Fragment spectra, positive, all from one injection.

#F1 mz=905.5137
203.0524:2 265.0086:4[C6H11NaO8P+] 283.0192:100[C6H13NaO9P+] 415.2221:3 623.5034:17 645.4849:21 663.4953:3
ID: Lipid PI 38:6 (C47H79O13P, [M+Na]+); chains and positions are not fixed. Estimated probability 0.98. RT = 39.1 min

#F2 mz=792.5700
437.1829:21[C18H32NO9P+•] 463.2113:3 575.5242:100[C34H71O6+] 605.6432:6 606.6223:10 607.5676:45[C39H75O4+] 651.5649:17 729.1089:5 774.5601:7 775.5973:4
ID: Fragments are those of a phosphatidylserine. Mass fits PS 36:0, C42H82NO10P, as [M+H]+. Sum composition; the individual chains are not resolved. RT = 44.2 min

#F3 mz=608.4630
104.1070:48[C5H14NO+] 124.9997:2 184.0732:100[C5H15NO4P+] 258.1098:3 425.3981:2 590.4536:9[C32H65NO6P+ loss of H2O] 608.4641:12[C32H67NO7P+ precursor]
ID: [M+H]+ of LPC 24:0, C32H66NO7P (rule-based lipid annotation). RT = 44.3 min

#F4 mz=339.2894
95.0857:25[C7H11+] 97.1013:17[C7H13+] 107.0857:9[C8H11+] 109.1013:17[C8H13+] 111.1169:7[C8H15+] 121.1012:24[C9H13+] 123.1168:7[C9H15+] 135.1169:20[C10H15+] 149.1326:11[C11H17+] 339.2897:100[C21H39O3+ precursor]
ID: The ion is C21H39O3+. Estimated probability 1.00. RT = 44.7 min

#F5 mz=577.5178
95.0857:49[C7H11+] 97.1013:22[C7H13+] 109.1013:38[C8H13+] 111.1169:11[C8H15+] 121.1013:19[C9H13+] 123.1168:17[C9H15+] 135.1169:18[C10H15+] 239.2370:14[C16H31O+] 265.2526:21[C18H33O+] 577.5186:100[C37H69O4+ precursor]
ID: The ion is C37H69O4+. Class: Glycerolipids. Estimated probability 1.00. RT = 45.5 min

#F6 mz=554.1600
237.0279:100[C11H4F3N2O+] 238.0116:42 239.0611:73 504.2279:2 505.1572:35[C26H20F3N6O2+ loss of H3NS] 509.4838:3 535.1800:3 536.4395:12 537.1168:33
ID: Formula only (level 4): C26H22F3N7O2S, [M+H]+. RT = 45.5 min

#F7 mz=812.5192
91.0543:61[C7H7+] 93.0700:46[C7H9+] 95.0857:37[C7H11+] 105.0699:53[C8H9+] 119.0855:68[C9H11+] 131.0854:47[C10H11+] 133.1011:44[C10H13+] 184.0731:82[C5H15NO4P+] 385.2736:86[C25H37O3+] 671.5023:100[C45H67O4+]
ID: The ion is C47H75NO8P+. Estimated probability 1.00. RT = 47.4 min

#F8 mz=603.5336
95.0856:81[C7H11+] 97.1012:39[C7H13+] 109.1012:59[C8H13+] 111.1168:20[C8H15+] 121.1012:45[C9H13+] 123.1167:29[C9H15+] 135.1167:42[C10H15+] 149.1324:22[C11H17+] 265.2522:30[C18H33O+] 603.5331:100[C39H71O4+ precursor]
ID: C39H71O4+; most likely C39H72O5 as [M+H-H2O]+. No structure assigned. Class: Glycerolipids. Estimated probability 0.96. RT = 47.8 min

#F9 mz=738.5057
95.0856:17[C7H11+] 119.0854:16[C9H11+] 121.1011:17[C9H13+] 133.1011:12[C10H13+] 135.1167:14[C10H15+] 184.0731:16[C5H15NO4P+] 203.1790:17[C15H23+] 237.2209:14[C16H29O+] 311.2578:100[C19H35O3+] 597.4866:72
ID: The ion is C41H73NO8P+. Estimated probability 1.00. RT = 47.9 min

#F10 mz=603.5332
95.0856:60[C7H11+] 97.1012:21[C7H13+] 109.1012:41[C8H13+] 111.1168:11[C8H15+] 121.1012:18[C9H13+] 123.1167:26[C9H15+] 135.1168:15[C10H15+] 137.1323:12[C10H17+] 263.2369:12[C18H31O+] 603.5336:100[C39H71O4+ precursor]
ID: C39H71O4+; most likely C39H72O5 as [M+H-H2O]+. No structure assigned. Class: Glycerolipids. Estimated probability 0.92. RT = 48.8 min

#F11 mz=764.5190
91.0544:5[C7H7+] 93.0700:4 95.0857:7[C7H11+] 109.1013:4[C8H13+] 119.0855:5[C9H11+] 133.1012:5[C10H13+] 184.0732:100[C5H15NO4P+] 203.1793:6[C15H23+] 337.2736:26[C21H37O3+] 623.5034:24[C41H67O4+]
ID: The ion is C43H75NO8P+. Class: Glycerophospholipids. Estimated probability 1.00. RT = 49.2 min

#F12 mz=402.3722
133.1012:7[C10H13+] 145.1012:4[C11H13+] 147.1168:6[C11H15+] 159.1168:7[C12H15+] 161.1324:4[C12H17+] 213.1636:4[C16H21+] 255.2108:6 367.3361:31[C27H43+ loss of H2O + NH3] 385.3466:7[C27H45O+ loss of NH3] 402.3738:100[C27H48NO+ precursor]
ID: The ion is C27H48NO+. Class: Steroids and steroid derivatives. Estimated probability 1.00. RT = 49.4 min

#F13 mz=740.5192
95.0856:10[C7H11+] 109.1012:7[C8H13+] 123.1167:7[C9H15+] 146.9816:5 184.0730:100[C5H15NO4P+] 263.2364:12[C18H31O+] 306.2789:6[C20H36NO+] 337.2733:6[C21H37O3+] 557.4518:5 599.5020:80[C39H67O4+]
ID: The ion is C41H75NO8P+. Class: Glycerophospholipids. Estimated probability 1.00. RT = 49.9 min

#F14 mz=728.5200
146.9818:100[C2H5NaO4P+] 184.0732:6 413.2061:3 441.2373:3 523.4715:47 545.4539:78 669.4460:48[C35H67NaO8P+ loss of C3H9N] 728.5192:26[C38H76NNaO8P+ precursor]
ID: The ion is C38H76NNaO8P+. Class: Glycerophospholipids. Estimated probability 0.96. RT = 50.2 min

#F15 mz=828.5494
146.9819:38[C2H5NaO4P+] 184.0733:12 305.9807:7 441.2378:2 513.2371:4[C27H39NaO6P+] 623.5035:19 645.4849:100 769.4775:13[C43H71NaO8P+ loss of C3H9N]
ID: C46H80NNaO8P+; most likely C46H80NO8P as [M+Na]+. No structure assigned. Class: Glycerophospholipids. Estimated probability 0.98. RT = 50.5 min

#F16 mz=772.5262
91.0544:10[C7H7+] 93.0700:10[C7H9+] 95.0856:7[C7H11+] 105.0700:8[C8H9+] 119.0855:9[C9H11+] 131.0855:8[C10H11+] 184.0732:51[C5H15NO4P+] 290.2843:12[C20H36N+] 385.2739:100[C25H37O3+] 388.2610:27[C20H39NO4P+]
ID: The ion is C45H75NO7P+. Estimated probability 0.99. RT = 50.8 min

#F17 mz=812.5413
95.0854:3 184.0730:100[C5H15NO4P+] 185.0767:12 186.0774:7 187.0808:2 203.1789:3 207.9976:3 214.0833:4 341.3045:17[C21H41O3+] 627.5333:11[C41H71O4+]
ID: C44H79NO10P+; most likely C44H78NO10P as [M+H]+. No structure assigned. Class: Glycerophospholipids. Estimated probability 0.94. RT = 51.0 min

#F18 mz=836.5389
95.0857:2 104.1070:16[C5H14NO+] 124.9999:6[C2H6O4P+] 146.9816:16 184.0731:100[C5H15NO4P+] 185.0768:18 186.0775:11 207.9975:4 549.4863:5[C35H65O4+] 571.4685:7
ID: C46H79NO10P+; most likely C46H78NO10P as [M+H]+. No structure assigned. Class: Glycerophospholipids. Estimated probability 0.95. RT = 51.0 min

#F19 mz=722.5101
91.0543:8[C7H7+] 93.0699:8[C7H9+] 95.0857:7[C7H11+] 119.0854:8[C9H11+] 124.9997:6[C2H6O4P+] 131.0854:7[C10H11+] 184.0731:100[C5H15NO4P+] 185.0768:18 186.0775:8 266.2840:19[C18H36N+]
ID: The ion is C41H73NO7P+. Estimated probability 0.99. RT = 51.7 min

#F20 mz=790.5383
91.0543:9[C7H7+] 93.0700:9[C7H9+] 95.0856:13[C7H11+] 121.1012:10[C9H13+] 131.0855:9[C10H11+] 135.1168:9[C10H15+] 184.0731:17[C5H15NO4P+] 265.2525:12[C18H33O+] 339.2894:10[C21H39O3+] 649.5182:100[C43H69O4+]
ID: The ion is C45H77NO8P+. Class: Glycerophospholipids. Estimated probability 1.00. RT = 51.7 min

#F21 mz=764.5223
91.0543:12[C7H7+] 93.0700:9[C7H9+] 95.0856:16[C7H11+] 105.0700:9[C8H9+] 109.1013:10[C8H13+] 119.0855:9[C9H11+] 131.0855:10[C10H11+] 184.0732:52[C5H15NO4P+] 313.2738:12[C19H37O3+] 623.5031:100[C41H67O4+]
ID: The ion is C43H75NO8P+. Class: Glycerophospholipids. Estimated probability 1.00. RT = 51.7 min

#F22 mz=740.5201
95.0856:16[C7H11+] 109.1013:10[C8H13+] 119.0855:12[C9H11+] 133.1012:9[C10H13+] 184.0732:19[C5H15NO4P+] 203.1792:16[C15H23+] 239.2369:8[C16H31O+] 313.2737:100[C19H37O3+] 330.2789:9[C22H36NO+] 599.5027:96[C39H67O4+]
ID: The ion is C41H75NO8P+. Class: Glycerophospholipids. Estimated probability 1.00. RT = 51.8 min

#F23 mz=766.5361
91.0544:7[C7H7+] 95.0857:13[C7H11+] 109.1013:8[C8H13+] 119.0855:7[C9H11+] 121.1012:7[C9H13+] 131.0856:7[C10H11+] 133.1012:6[C10H13+] 184.0732:37[C5H15NO4P+] 339.2896:35[C21H39O3+] 625.5181:100[C41H69O4+]
ID: The ion is C43H77NO8P+. Estimated probability 1.00. RT = 52.4 min

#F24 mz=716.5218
95.0856:12[C7H11+] 109.1013:9[C8H13+] 121.1012:3 123.1167:6[C9H15+] 184.0732:27[C5H15NO4P+] 239.2367:6[C16H31O+] 263.2369:7[C18H31O+] 306.2786:4[C20H36NO+] 313.2742:3 575.5031:100[C37H67O4+]
ID: The ion is C39H75NO8P+. Class: Glycerophospholipids. Estimated probability 1.00. RT = 53.2 min

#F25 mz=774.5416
91.0544:9[C7H7+] 93.0700:10[C7H9+] 105.0700:8[C8H9+] 107.0856:7[C8H11+] 119.0855:9[C9H11+] 131.0855:8[C10H11+] 184.0732:56[C5H15NO4P+] 292.3000:18[C20H38N+] 385.2738:100[C25H37O3+] 390.2768:28[C20H41NO4P+]
ID: The ion is C45H77NO7P+. Class: Glycerophospholipids. Estimated probability 1.00. RT = 53.5 min

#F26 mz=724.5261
95.0857:11[C7H11+] 105.0701:11[C8H9+] 119.0856:18[C9H11+] 121.1013:10[C9H13+] 129.0548:14[C6H9O3+] 133.1013:13[C10H13+] 203.1793:21[C15H23+] 266.2845:31[C18H36N+] 361.2741:100[C23H37O3+] 364.2613:43[C18H39NO4P+]
ID: The ion is C41H75NO7P+. Class: Glycerophospholipids. Estimated probability 1.00. RT = 53.9 min

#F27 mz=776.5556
91.0544:12[C7H7+] 93.0700:16[C7H9+] 95.0856:18[C7H11+] 119.0855:13[C9H11+] 121.1012:11[C9H13+] 184.0732:95[C5H15NO4P+] 292.3001:20[C20H38N+] 387.2892:100[C25H39O3+] 389.3050:44[C25H41O3+] 390.2768:24[C20H41NO4P+]
ID: The ion is C45H79NO7P+. Estimated probability 1.00. RT = 54.7 min

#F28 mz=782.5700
146.9818:38[C2H5NaO4P+] 184.0732:100 577.5183:18 599.5002:47 723.4929:30[C39H73NaO8P+ loss of C3H9N] 782.5658:20[C42H82NNaO8P+ precursor]
ID: The ion is C42H82NNaO8P+. Class: Glycerophospholipids. Estimated probability 0.97. RT = 54.9 min

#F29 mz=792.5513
91.0543:9[C7H7+] 93.0699:7[C7H9+] 95.0856:13[C7H11+] 109.1013:7[C8H13+] 119.0855:6[C9H11+] 131.0853:9[C10H11+] 184.0731:22[C5H15NO4P+] 341.3048:10[C21H41O3+] 354.2787:6 651.5344:100[C43H71O4+]
ID: The ion is C45H79NO8P+. Class: Glycerophospholipids. Estimated probability 1.00. RT = 55.1 min

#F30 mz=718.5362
95.0857:12[C7H11+] 97.1013:5[C7H13+] 109.1013:9[C8H13+] 121.1011:5[C9H13+] 123.1167:4[C9H15+] 184.0731:73[C5H15NO4P+] 239.2370:7[C16H31O+] 265.2525:11[C18H33O+] 308.2947:5[C20H38NO+] 577.5181:100[C37H69O4+]
ID: The ion is C39H77NO8P+. Class: Glycerophospholipids. Estimated probability 1.00. RT = 55.1 min

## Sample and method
Source: Mus musculus
Instrument: LTQ Orbitrap Velos
Time: 2 days
Method: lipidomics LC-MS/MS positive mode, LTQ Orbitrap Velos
Material: lung
Data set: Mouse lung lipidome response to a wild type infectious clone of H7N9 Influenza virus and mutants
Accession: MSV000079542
